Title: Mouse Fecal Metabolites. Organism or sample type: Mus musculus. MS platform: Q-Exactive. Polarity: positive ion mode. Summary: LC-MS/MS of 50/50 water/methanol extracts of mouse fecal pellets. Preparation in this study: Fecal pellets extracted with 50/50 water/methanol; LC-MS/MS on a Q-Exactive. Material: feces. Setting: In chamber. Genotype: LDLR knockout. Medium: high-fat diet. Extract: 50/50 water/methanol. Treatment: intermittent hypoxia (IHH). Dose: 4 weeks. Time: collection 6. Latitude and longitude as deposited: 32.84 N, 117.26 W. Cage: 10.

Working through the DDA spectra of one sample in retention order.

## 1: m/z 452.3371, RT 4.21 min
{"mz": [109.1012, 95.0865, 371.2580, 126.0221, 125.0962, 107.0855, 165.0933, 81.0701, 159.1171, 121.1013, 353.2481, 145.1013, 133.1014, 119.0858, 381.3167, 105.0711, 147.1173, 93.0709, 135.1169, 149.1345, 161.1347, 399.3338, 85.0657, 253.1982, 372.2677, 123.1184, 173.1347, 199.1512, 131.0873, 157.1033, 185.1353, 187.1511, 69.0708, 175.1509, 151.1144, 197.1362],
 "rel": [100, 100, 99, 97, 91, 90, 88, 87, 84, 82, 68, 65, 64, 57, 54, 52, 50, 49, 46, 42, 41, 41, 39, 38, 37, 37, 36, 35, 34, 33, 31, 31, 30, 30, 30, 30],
 "label": ["C8H13+", "C7H11+", "C24H35O3+ loss of C2H11NO2", "", "C8H13O+", "C8H11+", "", "C6H9+", "C12H15+", "C9H13+", "C24H33O2+ loss of C2H13NO3", "C11H13+", "C10H13+", "C9H11+", "", "", "C11H15+", "C7H9+", "C10H15+", "", "", "", "C5H9O+", "", "C24H36O3+•", "", "", "", "", "", "", "", "C5H9+", "", "", ""]}
Assignment: Ion formula probably C26H46NO5+.

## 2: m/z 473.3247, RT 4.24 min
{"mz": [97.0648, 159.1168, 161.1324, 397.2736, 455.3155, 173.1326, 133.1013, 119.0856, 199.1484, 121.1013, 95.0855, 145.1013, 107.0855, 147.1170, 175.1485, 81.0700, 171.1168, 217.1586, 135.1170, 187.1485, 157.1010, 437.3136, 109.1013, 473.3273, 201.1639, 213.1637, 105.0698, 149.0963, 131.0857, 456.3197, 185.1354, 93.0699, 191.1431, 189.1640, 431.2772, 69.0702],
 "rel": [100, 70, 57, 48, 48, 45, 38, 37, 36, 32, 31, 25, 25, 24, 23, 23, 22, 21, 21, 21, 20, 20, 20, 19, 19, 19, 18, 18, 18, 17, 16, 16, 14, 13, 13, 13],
 "label": ["C6H9O+", "C12H15+", "C12H17+", "C26H37O3+ loss of C3H8O2", "C29H43O4+ loss of H2O", "C13H17+", "C10H13+", "C9H11+", "C15H19+", "C9H13+", "C7H11+", "C11H13+", "C8H11+", "C11H15+", "C13H19+", "C6H9+", "C13H15+", "C15H21O+", "C10H15+", "C14H19+", "C12H13+", "", "C8H13+", "precursor", "C15H21+", "C16H21+", "C8H9+", "C10H13O+", "C10H11+", "", "", "C7H9+", "C13H19O+", "C14H21+", "C26H39O5+ loss of C3H6", "C5H9+"]}
Assignment: Composition C29H45O5+; not identified further.

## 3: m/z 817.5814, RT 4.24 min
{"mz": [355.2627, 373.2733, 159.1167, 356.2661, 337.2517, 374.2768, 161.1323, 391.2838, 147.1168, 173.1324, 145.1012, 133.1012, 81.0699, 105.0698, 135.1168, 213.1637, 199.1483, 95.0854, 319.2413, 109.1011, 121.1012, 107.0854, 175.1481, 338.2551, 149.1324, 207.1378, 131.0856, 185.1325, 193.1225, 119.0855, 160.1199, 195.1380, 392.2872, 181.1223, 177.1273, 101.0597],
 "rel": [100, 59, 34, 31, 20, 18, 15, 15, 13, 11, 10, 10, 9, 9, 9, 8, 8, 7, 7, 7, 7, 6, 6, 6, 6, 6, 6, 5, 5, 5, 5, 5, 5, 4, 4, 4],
 "label": ["C24H35O2+", "C24H37O3+", "C12H15+", "", "C24H33O+", "", "C12H17+", "C24H39O4+", "C11H15+", "C13H17+", "C11H13+", "C10H13+", "C6H9+", "C8H9+", "C10H15+", "C16H21+", "C15H19+", "C7H11+", "C24H31+", "C8H13+", "C9H13+", "C8H11+", "C13H19+", "", "C11H17+", "C13H19O2+", "C10H11+", "C14H17+", "C12H17O2+", "C9H11+", "", "C12H19O2+", "", "C11H17O2+", "C12H17O+", "C5H9O2+"]}
Assignment: Composition C48H81O10+; not identified further. Class: Steroids and steroid derivatives.
Candidates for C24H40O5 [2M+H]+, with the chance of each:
  Muricholic acid, CC(CCC(=O)O)C1CCC2C3C(O)C(O)C4CC(O)CCC4(C)C3CCC12C (30%)
  none of these (70%)

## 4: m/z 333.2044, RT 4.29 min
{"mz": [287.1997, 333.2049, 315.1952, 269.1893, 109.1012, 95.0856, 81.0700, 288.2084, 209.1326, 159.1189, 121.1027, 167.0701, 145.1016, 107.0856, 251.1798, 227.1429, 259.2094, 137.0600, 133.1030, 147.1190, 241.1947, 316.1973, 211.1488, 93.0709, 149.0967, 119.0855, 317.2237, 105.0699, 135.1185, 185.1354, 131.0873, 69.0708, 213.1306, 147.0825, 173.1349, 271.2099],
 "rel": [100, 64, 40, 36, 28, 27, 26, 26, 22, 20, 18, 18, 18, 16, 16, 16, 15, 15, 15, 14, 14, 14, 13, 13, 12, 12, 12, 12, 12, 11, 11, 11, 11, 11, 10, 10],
 "label": ["C19H27O2+ loss of CH2O2", "precursor", "C20H27O3+ loss of H2O", "C19H25O+ loss of CH2O2 + H2O", "C8H13+", "C7H11+", "C6H9+", "C19H28O2+•", "", "", "", "C9H11O3+", "C11H13+", "C8H11+", "C19H23+ loss of CH6O4", "C16H19O+", "", "C8H9O2+", "", "", "C18H25+ loss of C2H4O4", "", "C16H19+", "C7H9+", "C10H13O+", "C9H11+", "", "C8H9+", "", "", "", "C5H9+", "", "", "", ""]}
Assignment: Ion C20H29O4+, likely [M+H]+ of C20H28O4; structure open. Class: Prenol lipids.

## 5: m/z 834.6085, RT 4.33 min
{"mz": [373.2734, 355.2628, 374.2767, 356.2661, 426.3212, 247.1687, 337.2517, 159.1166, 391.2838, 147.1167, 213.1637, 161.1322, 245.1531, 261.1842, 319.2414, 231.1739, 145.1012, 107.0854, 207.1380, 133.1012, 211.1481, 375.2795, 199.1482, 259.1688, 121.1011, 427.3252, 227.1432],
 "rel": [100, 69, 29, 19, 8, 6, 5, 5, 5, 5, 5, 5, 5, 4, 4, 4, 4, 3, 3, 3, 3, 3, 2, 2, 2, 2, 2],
 "label": ["C24H37O3+", "C24H35O2+", "", "", "C24H44NO5+", "C16H23O2+", "C24H33O+", "C12H15+", "C24H39O4+", "C11H15+", "C16H21+", "C12H17+", "C16H21O2+", "C17H25O2+", "", "", "", "", "", "", "", "", "", "", "", "", ""]}
Assignment: Ion formula probably C48H84NO10+.

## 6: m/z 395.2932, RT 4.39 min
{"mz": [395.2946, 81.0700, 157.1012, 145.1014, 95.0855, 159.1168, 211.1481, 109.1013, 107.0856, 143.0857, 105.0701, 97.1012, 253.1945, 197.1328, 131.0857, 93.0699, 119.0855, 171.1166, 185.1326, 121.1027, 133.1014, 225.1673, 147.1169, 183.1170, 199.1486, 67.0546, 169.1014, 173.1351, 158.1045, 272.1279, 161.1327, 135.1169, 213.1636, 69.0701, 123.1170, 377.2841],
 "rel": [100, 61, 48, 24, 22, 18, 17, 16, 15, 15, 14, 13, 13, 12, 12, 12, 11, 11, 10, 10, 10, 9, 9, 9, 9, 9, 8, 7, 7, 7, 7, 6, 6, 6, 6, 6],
 "label": ["precursor", "C6H9+", "C12H13+", "C11H13+", "C7H11+", "C12H15+", "C16H19+", "C8H13+", "C8H11+", "C11H11+", "C8H9+", "C7H13+", "C19H25+", "C15H17+", "C10H11+", "C7H9+", "C9H11+", "C13H15+", "C14H17+", "", "C10H13+", "", "C11H15+", "C14H15+", "C15H19+", "C5H7+", "C13H13+", "", "", "", "C12H17+", "C10H15+", "C16H21+", "C5H9+", "C9H15+", "C27H37O+ loss of H2O"]}
Assignment: Composition C27H39O2+; not identified further. Class: Steroids and steroid derivatives.

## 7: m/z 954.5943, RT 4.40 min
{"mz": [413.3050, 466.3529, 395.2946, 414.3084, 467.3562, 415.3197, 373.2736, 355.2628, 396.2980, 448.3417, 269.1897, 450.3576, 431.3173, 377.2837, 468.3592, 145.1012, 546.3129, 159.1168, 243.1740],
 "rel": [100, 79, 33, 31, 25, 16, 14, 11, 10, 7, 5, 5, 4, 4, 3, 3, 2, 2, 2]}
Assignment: No annotation.

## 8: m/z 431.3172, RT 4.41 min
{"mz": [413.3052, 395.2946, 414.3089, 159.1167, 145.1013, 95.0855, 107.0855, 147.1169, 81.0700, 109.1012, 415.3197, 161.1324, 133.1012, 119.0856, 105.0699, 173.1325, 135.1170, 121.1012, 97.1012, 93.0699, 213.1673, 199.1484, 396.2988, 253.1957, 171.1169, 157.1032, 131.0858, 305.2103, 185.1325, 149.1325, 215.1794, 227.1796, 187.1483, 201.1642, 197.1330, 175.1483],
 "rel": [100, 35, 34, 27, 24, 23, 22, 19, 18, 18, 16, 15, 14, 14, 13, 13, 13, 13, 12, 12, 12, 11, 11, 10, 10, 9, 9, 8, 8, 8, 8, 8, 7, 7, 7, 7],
 "label": ["C27H41O3+ loss of H2O", "C27H39O2+ loss of 2 H2O", "", "C12H15+", "C11H13+", "C7H11+", "C8H11+", "C11H15+", "C6H9+", "C8H13+", "", "C12H17+", "C10H13+", "C9H11+", "C8H9+", "C13H17+", "C10H15+", "C9H13+", "C7H13+", "C7H9+", "", "C15H19+", "", "C19H25+", "C13H15+", "", "C10H11+", "C19H29O3+", "C14H17+", "C11H17+", "C16H23+", "C17H23+", "C14H19+", "C15H21+", "C15H17+", "C13H19+"]}
Assignment: Composition C27H43O4+; not identified further. Class: Steroids and steroid derivatives.

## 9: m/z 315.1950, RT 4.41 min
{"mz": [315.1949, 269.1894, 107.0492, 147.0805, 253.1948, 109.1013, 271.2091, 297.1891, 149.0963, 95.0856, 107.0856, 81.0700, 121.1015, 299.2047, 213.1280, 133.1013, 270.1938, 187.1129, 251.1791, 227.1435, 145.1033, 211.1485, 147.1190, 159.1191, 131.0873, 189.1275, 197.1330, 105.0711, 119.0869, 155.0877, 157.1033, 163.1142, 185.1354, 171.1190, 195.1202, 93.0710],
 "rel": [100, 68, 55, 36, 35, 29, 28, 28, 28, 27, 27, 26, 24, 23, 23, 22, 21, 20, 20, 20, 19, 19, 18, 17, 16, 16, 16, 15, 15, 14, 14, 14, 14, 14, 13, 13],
 "label": ["precursor", "C19H25O+ loss of CH2O2", "", "C10H11O+", "C19H25+ loss of CH2O3", "C8H13+", "", "", "C10H13O+", "C7H11+", "C8H11+", "C6H9+", "C9H13+", "", "C15H17O+", "C10H13+", "", "C13H15O+", "C19H23+ loss of CH2O2 + H2O", "", "", "C16H19+", "", "", "", "C13H17O+", "C15H17+", "", "", "", "", "", "", "", "", "C7H9+"]}
Assignment: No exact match. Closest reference: 7-hydroxy-1,4a-dimethyl-9-oxo-7-propan-2-yl-2,3,4,4b,5,6,10,10a-octahydrophenanthrene-1-carboxylic acid, CC(C)C1(O)C=C2C(=O)CC3C(C)(C(=O)O)CCCC3(C)C2CC1 ([M+H-H2O]+ 317.2111), shifted by -2.0157 (-H2). Ion formula C20H27O3+. Treat the relationship as a lead only.

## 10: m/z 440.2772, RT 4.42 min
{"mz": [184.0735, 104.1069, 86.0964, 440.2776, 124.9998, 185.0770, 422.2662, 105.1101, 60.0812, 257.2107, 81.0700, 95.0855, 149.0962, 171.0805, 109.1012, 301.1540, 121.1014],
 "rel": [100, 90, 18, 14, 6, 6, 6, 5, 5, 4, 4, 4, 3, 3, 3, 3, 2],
 "label": ["C5H15NO4P+", "C5H14NO+", "C5H12N+", "precursor", "C2H6O4P+", "", "C20H41NO6P+ loss of H2O", "", "C3H10N+", "", "", "", "", "", "", "", ""]}
Assignment: [M+H]+ of LPC 12:0, C20H42NO7P (rule-based lipid annotation).

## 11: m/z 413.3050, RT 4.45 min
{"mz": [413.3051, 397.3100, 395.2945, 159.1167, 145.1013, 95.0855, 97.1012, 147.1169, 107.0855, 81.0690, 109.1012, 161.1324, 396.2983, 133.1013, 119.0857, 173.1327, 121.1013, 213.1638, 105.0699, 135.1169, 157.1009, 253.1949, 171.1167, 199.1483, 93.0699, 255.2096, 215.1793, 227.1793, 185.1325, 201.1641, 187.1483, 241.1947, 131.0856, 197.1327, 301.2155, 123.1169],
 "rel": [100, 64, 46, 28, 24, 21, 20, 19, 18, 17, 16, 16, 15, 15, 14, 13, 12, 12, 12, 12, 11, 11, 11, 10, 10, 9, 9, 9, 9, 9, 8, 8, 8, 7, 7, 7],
 "label": ["precursor", "", "C27H39O2+ loss of H2O", "C12H15+", "C11H13+", "C7H11+", "", "C11H15+", "C8H11+", "", "C8H13+", "C12H17+", "", "C10H13+", "C9H11+", "C13H17+", "C9H13+", "C16H21+", "C8H9+", "C10H15+", "C12H13+", "C19H25+", "C13H15+", "C15H19+", "", "C19H27+", "C16H23+", "C17H23+", "C14H17+", "C15H21+", "C14H19+", "C18H25+", "C10H11+", "C15H17+", "C20H29O2+", "C9H15+"]}
Assignment: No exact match. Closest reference: Latimerol, CC(CCCC(CO)CO)C1CCC2C3C(O)CC4CC(O)CCC4(C)C3CC(O)C12C ([M+H-2H2O]+ 417.3363), shifted by -4.0313 (-H4). Ion formula C27H41O3+. The link is tentative. Possibly an in-source product of 7.

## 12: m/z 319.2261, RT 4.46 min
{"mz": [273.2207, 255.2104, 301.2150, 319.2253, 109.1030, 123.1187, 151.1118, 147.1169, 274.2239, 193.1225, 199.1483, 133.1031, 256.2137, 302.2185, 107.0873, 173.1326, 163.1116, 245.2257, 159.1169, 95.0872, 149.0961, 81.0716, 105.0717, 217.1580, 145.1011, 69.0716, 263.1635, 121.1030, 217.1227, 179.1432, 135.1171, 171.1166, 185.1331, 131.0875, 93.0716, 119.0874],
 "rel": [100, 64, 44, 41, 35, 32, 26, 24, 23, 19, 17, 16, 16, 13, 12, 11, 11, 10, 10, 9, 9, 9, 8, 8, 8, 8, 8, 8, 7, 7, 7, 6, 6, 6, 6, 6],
 "label": ["C19H29O+ loss of CH2O2", "C19H27+ loss of CH2O2 + H2O", "C20H29O2+ loss of H2O", "precursor", "", "", "C10H15O+", "C11H15+", "", "C12H17O2+", "C15H19+", "", "", "", "", "C13H17+", "C11H15O+", "C18H29+ loss of C2H2O3", "C12H15+", "", "C10H13O+", "", "", "C15H21O+", "C11H13+", "", "C16H23O3+ loss of C4H8", "", "C14H17O2+", "C12H19O+", "C10H15+", "C13H15+", "C14H17+", "", "", ""]}
Assignment: Composition C20H31O3+; not identified further. Class: Prenol lipids.
